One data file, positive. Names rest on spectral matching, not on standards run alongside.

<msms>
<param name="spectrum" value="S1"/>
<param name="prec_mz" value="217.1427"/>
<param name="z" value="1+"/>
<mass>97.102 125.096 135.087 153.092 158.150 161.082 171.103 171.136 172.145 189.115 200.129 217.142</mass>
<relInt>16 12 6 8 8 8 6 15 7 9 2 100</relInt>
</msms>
Ion C11H21O4+, likely [M+H]+ of C11H20O4; structure open. (p = 0.91). It comes off at 259 s.
Peak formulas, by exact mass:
217.142 precursor
171.103 C9H15O3+ (loss of C2H6O)
153.092 C9H13O2+ (loss of C2H8O2)
125.096 C8H13O+ (loss of C3H8O3)
97.102 C7H13+

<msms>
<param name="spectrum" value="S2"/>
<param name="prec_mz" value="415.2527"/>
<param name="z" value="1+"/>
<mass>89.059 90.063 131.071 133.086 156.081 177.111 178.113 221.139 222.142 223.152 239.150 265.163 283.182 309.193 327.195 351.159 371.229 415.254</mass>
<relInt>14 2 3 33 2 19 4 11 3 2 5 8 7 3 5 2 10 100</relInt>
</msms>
[M+H]+ of C18H38O10. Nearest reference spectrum Nonaethylene glycol, OCCOCCOCCOCCOCCOCCOCCOCCOCCO; the fit is partial, so an isomer is as likely. Class: Organic oxygen compounds / Organooxygen compounds. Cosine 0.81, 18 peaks. It comes off at 155 s.
Peak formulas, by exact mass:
415.254 precursor
371.229 C16H35O9+ (loss of C2H4O)
309.193 C14H29O7+
265.163 C12H25O6+
239.150 C10H23O6+
223.152 C10H23O5+
221.139 C10H21O5+
177.111 C8H17O4+
133.086 C6H13O3+
131.071 C6H11O3+
89.059 C4H9O2+

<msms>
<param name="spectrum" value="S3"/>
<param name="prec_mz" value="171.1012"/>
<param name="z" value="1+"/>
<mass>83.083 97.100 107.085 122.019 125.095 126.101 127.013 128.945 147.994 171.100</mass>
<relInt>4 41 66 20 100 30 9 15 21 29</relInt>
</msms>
Composition C9H15O3+; not identified further. (p = 0.98). It comes off at 186 s.
Possible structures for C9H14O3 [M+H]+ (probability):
3-butyl-3-methyloxolane-2,5-dione, CCCCC1(C)CC(=O)OC1=O, p=0.05
3,3,4,4-tetramethyloxane-2,6-dione, CC1(C)CC(=O)OC(=O)C1(C)C, p=0.05
3-methyl-3-propyloxane-2,6-dione, CCCC1(C)CCC(=O)OC1=O, p=0.03
none of these, p=0.87
Peak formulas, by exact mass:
171.100 precursor
125.095 C8H13O+ (loss of CH2O2)
107.085 C8H11+ (loss of CH2O2 + H2O)
97.100 C7H13+ (loss of C2H2O3)

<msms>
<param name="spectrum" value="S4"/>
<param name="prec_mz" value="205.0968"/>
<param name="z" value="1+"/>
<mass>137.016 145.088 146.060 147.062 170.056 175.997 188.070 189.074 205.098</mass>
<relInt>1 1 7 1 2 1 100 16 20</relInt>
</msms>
Composition C11H13N2O2+; not identified further. Likely class: Indoles and derivatives. (p = 1.00). It comes off at 81 s.
Peak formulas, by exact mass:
205.098 precursor
188.070 C11H10NO2+ (loss of NH3)
146.060 C9H8NO+ (loss of C2H5NO)

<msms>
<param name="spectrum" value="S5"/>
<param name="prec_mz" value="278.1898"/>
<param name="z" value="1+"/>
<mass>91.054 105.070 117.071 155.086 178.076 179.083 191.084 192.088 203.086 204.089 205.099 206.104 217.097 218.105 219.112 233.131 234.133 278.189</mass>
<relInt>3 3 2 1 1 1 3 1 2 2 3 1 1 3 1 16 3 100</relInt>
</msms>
Composition C20H24N+; not identified further. Likely class: Dibenzocycloheptenes. (p = 1.00). It comes off at 245 s.
Peak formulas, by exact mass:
278.189 precursor
233.131 C18H17+ (loss of C2H7N)
191.084 C15H11+ (loss of C5H13N)
155.086 C12H11+
117.071 C9H9+
105.070 C8H9+
91.054 C7H7+

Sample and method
Sample origin: Homo sapiens
MS platform: maXis
Preparation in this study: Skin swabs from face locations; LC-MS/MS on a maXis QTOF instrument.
Sample metadata: material: facial skin swab; time: day 14, 84 hours after use; treatment: Colgate facial cleanser
Dataset: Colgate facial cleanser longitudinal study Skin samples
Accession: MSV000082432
